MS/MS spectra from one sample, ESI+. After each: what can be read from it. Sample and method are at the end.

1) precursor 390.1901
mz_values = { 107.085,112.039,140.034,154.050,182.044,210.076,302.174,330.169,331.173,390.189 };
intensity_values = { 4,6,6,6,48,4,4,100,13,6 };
ion = ["","C5H6NO2+","C6H6NO3+","C7H8NO3+","C8H8NO4+","","C18H24NO3+ (loss of C3H4O3)","C19H24NO4+ (loss of C2H4O2)","","precursor"]
Assignment: Ion C21H28NO6+, likely [M+H]+ of C21H27NO6; structure open. Confidence 0.91. Retention time: 4.9 min.

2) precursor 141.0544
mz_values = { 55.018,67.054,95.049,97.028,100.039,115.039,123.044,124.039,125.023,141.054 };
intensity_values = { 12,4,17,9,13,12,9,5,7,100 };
ion = ["C3H3O+ (loss of C4H6O2)","C5H7+ (loss of C2H2O3)","C6H7O+ (loss of CH2O2)","C5H5O2+ (loss of C2H4O)","","C5H7O3+ (loss of C2H2)","C7H7O2+ (loss of H2O)","","C6H5O3+ (loss of CH4)","precursor"]
Assignment: Ion formula C7H9O3+; adduct and structure open. Confidence 1.00. Retention time: 4.9 min.

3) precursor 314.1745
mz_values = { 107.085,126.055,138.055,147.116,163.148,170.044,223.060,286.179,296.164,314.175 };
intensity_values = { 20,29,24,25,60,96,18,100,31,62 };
ion = ["C8H11+","C6H8NO2+","C7H8NO2+","C11H15+","C12H19+","","","C18H24NO2+ (loss of CO)","C19H22NO2+ (loss of H2O)","precursor"]
Assignment: Ion formula C19H24NO3+; adduct and structure open. Confidence 0.95. Retention time: 4.9 min.

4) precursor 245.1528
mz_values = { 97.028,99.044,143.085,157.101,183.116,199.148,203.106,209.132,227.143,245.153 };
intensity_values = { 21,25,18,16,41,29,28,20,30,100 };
ion = ["C5H5O2+","C5H7O2+","C11H11+","C12H13+ (loss of C4H8O2)","C14H15+ (loss of C2H6O2)","C15H19+ (loss of CH2O2)","C13H15O2+ (loss of C3H6)","C16H17+ (loss of 2 H2O)","C16H19O+ (loss of H2O)","precursor"]
Assignment: Ion formula C16H21O2+; adduct and structure open. Confidence 1.00. Retention time: 4.9 min.

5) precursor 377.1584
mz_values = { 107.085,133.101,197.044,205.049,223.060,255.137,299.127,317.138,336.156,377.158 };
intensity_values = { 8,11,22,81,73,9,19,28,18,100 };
ion = ["C8H11+","C10H13+","C9H9O5+","C11H9O4+","C11H11O5+","C17H19O2+","C18H19O4+ (loss of C2H6O3)","C18H21O5+ (loss of C2H4O2)","C18H24O6+•","precursor"]
Assignment: Ion formula C20H25O7+; adduct and structure open. Confidence 0.99. Retention time: 4.9 min.

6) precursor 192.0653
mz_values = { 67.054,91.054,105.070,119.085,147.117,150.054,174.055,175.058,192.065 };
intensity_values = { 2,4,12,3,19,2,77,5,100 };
ion = ["","C7H7+","C8H9+ (loss of C2HNO3)","","","","C10H8NO2+ (loss of H2O)","","precursor"]
Assignment: Ion C10H10NO3+, likely [M+H]+ of C10H9NO3; structure open. Confidence 0.72. Retention time: 4.9 min.

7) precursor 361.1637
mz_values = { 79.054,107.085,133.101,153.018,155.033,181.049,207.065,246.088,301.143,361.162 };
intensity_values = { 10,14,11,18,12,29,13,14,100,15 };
ion = ["C6H7+","C8H11+","C10H13+","C7H5O4+","C7H7O4+","C9H9O4+","C11H11O4+","C14H14O4+•","C18H21O4+ (loss of C2H4O2)","precursor"]
Assignment: Ion C20H25O6+, likely [M+H]+ of C20H24O6; structure open. Confidence 0.93. Retention time: 4.9 min.

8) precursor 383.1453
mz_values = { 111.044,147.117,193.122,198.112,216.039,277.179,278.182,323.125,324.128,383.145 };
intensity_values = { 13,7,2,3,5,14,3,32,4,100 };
ion = ["C6H7O2+","C11H15+","C12H17O2+","","C10H9NaO4+•","","","C18H20NaO4+ (loss of C2H4O2)","","precursor"]
Assignment: Ion C20H24NaO6+, likely [M+Na]+ of C20H24O6; structure open. Confidence 0.97. Retention time: 4.9 min.

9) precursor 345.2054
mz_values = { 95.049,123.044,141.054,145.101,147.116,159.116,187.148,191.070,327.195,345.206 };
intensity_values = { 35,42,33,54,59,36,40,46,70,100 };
ion = ["C6H7O+","C7H7O2+","C7H9O3+","C11H13+","C11H15+","C12H15+","C14H19+","C11H11O3+","C21H27O3+ (loss of H2O)","precursor"]
Assignment: Ion formula C21H29O4+; adduct and structure open. Confidence 0.99. Retention time: 4.9 min.

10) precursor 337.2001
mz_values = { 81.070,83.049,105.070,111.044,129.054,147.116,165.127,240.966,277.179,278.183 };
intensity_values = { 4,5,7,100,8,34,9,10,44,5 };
ion = ["C6H9+","C5H7O+","C8H9+","C6H7O2+","C6H9O3+","C11H15+","C11H17O+","","C17H25O3+ (loss of C2H4O2)",""]
Assignment: Ion formula C19H29O5+; adduct and structure open. Confidence 0.95. Retention time: 4.9 min.

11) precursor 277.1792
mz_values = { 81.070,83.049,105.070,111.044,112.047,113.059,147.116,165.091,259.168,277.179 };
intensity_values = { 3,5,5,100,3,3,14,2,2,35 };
ion = ["","C5H7O+","C8H9+","C6H7O2+","","","C11H15+","","","precursor"]
Assignment: Ion formula C17H25O3+; adduct and structure open. Confidence 0.99. Possibly an in-source product of scan 10. Retention time: 4.9 min.

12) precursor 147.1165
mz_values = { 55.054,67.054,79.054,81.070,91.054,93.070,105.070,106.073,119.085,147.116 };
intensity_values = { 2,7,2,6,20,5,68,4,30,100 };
ion = ["","C5H7+ (loss of C6H8)","","C6H9+ (loss of C5H6)","C7H7+ (loss of C4H8)","C7H9+ (loss of C4H6)","C8H9+ (loss of C3H6)","","C9H11+ (loss of C2H4)","precursor"]
Assignment: Ion formula C11H15+; adduct and structure open. Confidence 1.00. Co-elutes with scan 9, which gives this ion as a fragment: possibly formed in the source. Retention time: 4.9 min.

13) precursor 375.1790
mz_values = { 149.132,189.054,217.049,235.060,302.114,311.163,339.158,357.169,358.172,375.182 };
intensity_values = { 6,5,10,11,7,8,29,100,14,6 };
ion = ["C11H17+","C11H9O3+","C12H9O4+","C12H11O5+","","C20H23O3+ (loss of CH2O2 + H2O)","C21H23O4+ (loss of 2 H2O)","C21H25O5+ (loss of H2O)","","precursor"]
Assignment: Ion formula C21H27O6+; adduct and structure open. Confidence 1.00. Retention time: 5.0 min.

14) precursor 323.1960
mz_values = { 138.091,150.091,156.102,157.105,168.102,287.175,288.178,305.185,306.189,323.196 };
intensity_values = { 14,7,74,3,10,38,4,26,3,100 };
ion = ["C8H12NO+","C9H12NO+","C8H14NO2+","","C9H14NO2+","C17H23N2O2+ (loss of 2 H2O)","","C17H25N2O3+ (loss of H2O)","","precursor"]
Assignment: Best ion formula, uncertain: C17H27N2O4+. Confidence 0.82. Retention time: 5.0 min.

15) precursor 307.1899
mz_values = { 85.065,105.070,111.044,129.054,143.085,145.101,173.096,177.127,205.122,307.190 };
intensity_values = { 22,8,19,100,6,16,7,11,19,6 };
ion = ["C5H9O+","C8H9+","C6H7O2+","C6H9O3+","C11H11+","C11H13+","C12H13O+","C12H17O+","C13H17O2+","precursor"]
Assignment: Ion formula C18H27O4+; adduct and structure open. Confidence 1.00. Retention time: 5.0 min.

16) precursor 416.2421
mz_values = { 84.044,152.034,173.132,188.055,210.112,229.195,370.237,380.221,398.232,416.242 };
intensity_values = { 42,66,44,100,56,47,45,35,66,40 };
ion = ["C4H6NO+","C7H6NO3+","C13H17+","C7H10NO5+","C11H16NO3+","C17H25+","C23H32NO3+ (loss of CH2O2)","C24H30NO3+ (loss of 2 H2O)","C24H32NO4+ (loss of H2O)","precursor"]
Assignment: Ion formula C24H34NO5+; adduct and structure open. Confidence 1.00. Retention time: 5.0 min.

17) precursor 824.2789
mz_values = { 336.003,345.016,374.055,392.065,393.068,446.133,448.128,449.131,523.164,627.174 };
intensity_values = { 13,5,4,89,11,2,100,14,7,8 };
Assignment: Unassigned. Retention time: 5.0 min.

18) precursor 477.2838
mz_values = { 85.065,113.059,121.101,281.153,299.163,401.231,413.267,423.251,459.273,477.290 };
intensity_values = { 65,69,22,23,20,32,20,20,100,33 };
ion = ["C5H9O+","C6H9O2+","C9H13+","","C19H23O3+","C24H33O5+ (loss of C3H8O2)","C26H37O4+ (loss of CH2O2 + H2O)","C27H35O4+ (loss of 3 H2O)","C27H39O6+ (loss of H2O)",""]
Assignment: Ion formula C27H41O7+; adduct and structure open. Confidence 0.99. Retention time: 5.0 min.

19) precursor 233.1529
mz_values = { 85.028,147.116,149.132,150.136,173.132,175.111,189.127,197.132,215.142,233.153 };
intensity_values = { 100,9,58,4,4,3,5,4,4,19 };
ion = ["C4H5O2+","C11H15+ (loss of C4H6O2)","C11H17+ (loss of C4H4O2)","","","","C13H17O+ (loss of C2H4O)","C15H17+ (loss of 2 H2O)","C15H19O+ (loss of H2O)","precursor"]
Assignment: Ion formula C15H21O2+; adduct and structure open. Confidence 1.00. Retention time: 5.0 min.

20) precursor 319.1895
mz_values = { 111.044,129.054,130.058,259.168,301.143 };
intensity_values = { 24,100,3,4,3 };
ion = ["C6H7O2+","C6H9O3+","","",""]
Assignment: Ion formula C19H27O4+; adduct and structure open. Confidence 0.97. Retention time: 5.0 min.

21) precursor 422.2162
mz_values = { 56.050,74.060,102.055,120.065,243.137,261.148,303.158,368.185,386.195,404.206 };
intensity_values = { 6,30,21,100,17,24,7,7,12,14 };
ion = ["C3H6N+","C3H8NO+","C4H8NO2+","C4H10NO3+","C16H19O2+","C16H21O3+","C18H23O4+","C22H26NO4+ (loss of 3 H2O)","C22H28NO5+ (loss of 2 H2O)","C22H30NO6+ (loss of H2O)"]
Assignment: Ion C22H32NO7+, likely [M+H]+ of C22H31NO7; structure open. Likely class: Carboxylic acids and derivatives. Confidence 0.89. Retention time: 5.0 min.

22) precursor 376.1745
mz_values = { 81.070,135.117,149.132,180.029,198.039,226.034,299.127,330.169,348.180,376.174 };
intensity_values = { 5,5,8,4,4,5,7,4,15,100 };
ion = ["C6H9+","C10H15+","C11H17+","C8H6NO4+","C8H8NO5+","C9H8NO6+","C18H19O4+ (loss of C2H7NO2)","C19H24NO4+ (loss of CH2O2)","C19H26NO5+ (loss of CO)","precursor"]
Assignment: Ion C20H26NO6+, likely [M+H]+ of C20H25NO6; structure open. Confidence 0.97. Retention time: 5.0 min.

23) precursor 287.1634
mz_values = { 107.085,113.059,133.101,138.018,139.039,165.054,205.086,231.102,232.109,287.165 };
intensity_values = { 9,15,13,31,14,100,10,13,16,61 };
ion = ["C8H11+","C6H9O2+","C10H13+","","C7H7O3+","C9H9O3+","C12H13O3+ (loss of C6H10)","C14H15O3+ (loss of C4H8)","C14H16O3+•","precursor"]
Assignment: Ion formula C18H23O3+; adduct and structure open. Confidence 0.99. Retention time: 5.1 min.

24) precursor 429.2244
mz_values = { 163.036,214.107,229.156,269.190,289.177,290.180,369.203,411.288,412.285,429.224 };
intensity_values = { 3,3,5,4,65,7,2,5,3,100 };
ion = ["C7H8NaO3+","","C14H22NaO+","C19H25O+","C16H26NaO3+","","","","","precursor"]
Assignment: Ion C23H34NaO6+, likely [M+Na]+ of C23H34O6; structure open. Confidence 0.92. Retention time: 5.1 min.

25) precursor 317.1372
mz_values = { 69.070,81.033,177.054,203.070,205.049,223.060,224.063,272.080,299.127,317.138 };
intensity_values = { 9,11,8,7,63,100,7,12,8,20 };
ion = ["C5H9+","C5H5O+","C10H9O3+","C12H11O3+","C11H9O4+","C11H11O5+ (loss of C7H10)","","","C18H19O4+ (loss of H2O)","precursor"]
Assignment: Ion formula C18H21O5+; adduct and structure open. Confidence 0.98. Retention time: 5.1 min.

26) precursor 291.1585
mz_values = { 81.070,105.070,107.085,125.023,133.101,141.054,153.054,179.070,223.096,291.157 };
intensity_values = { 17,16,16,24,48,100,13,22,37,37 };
ion = ["C6H9+","C8H9+","C8H11+","C6H5O3+","C10H13+","C7H9O3+","C8H9O3+","C10H11O3+","C12H15O4+ (loss of C5H8)","precursor"]
Assignment: Ion formula C17H23O4+; adduct and structure open. Likely class: Pyrans. Confidence 1.00. Retention time: 5.1 min.

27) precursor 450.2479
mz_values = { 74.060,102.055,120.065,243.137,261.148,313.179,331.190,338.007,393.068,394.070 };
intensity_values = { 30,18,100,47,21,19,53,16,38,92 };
ion = ["C3H8NO+","C4H8NO2+","C4H10NO3+","C16H19O2+","C16H21O3+","C20H25O3+","C20H27O4+","","",""]
Assignment: Ion C24H36NO7+, likely [M+H]+ of C24H35NO7; structure open. Confidence 0.92. Retention time: 5.1 min.

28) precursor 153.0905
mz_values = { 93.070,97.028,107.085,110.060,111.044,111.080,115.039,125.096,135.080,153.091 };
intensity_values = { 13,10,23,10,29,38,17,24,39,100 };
ion = ["C7H9+ (loss of C2H4O2)","C5H5O2+ (loss of C4H8)","C8H11+ (loss of CH2O2)","","C6H7O2+ (loss of C3H6)","C7H11O+ (loss of C2H2O)","","C8H13O+ (loss of CO)","C9H11O+ (loss of H2O)","precursor"]
Assignment: Ion formula C9H13O2+; adduct and structure open. Confidence 1.00. Retention time: 5.1 min.

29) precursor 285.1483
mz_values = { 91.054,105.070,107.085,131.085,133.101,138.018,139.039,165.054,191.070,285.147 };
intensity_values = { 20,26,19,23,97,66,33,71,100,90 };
ion = ["C7H7+","C8H9+","C8H11+","C10H11+","C10H13+","","C7H7O3+","C9H9O3+","C11H11O3+ (loss of C7H10)","precursor"]
Assignment: Ion formula C18H21O3+; adduct and structure open. Confidence 0.99. Retention time: 5.1 min.

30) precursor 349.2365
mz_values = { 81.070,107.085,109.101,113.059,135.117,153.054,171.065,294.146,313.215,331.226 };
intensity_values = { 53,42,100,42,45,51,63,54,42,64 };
ion = ["C6H9+","C8H11+","C8H13+","C6H9O2+","C10H15+","C8H9O3+","C8H11O4+","","C21H29O2+ (loss of 2 H2O)","C21H31O3+ (loss of H2O)"]
Assignment: Ion formula C21H33O4+; adduct and structure open. Likely class: Prenol lipids. Confidence 1.00. Retention time: 5.2 min.

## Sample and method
Sample origin: Alternaria
Mass spectrometer: Q Exactive
Method: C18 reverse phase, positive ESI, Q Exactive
Extract: ethyl acetate
Time: 3 weeks
Material: fungal culture extract
Title: Chemical and Genetic Fungal Diversity
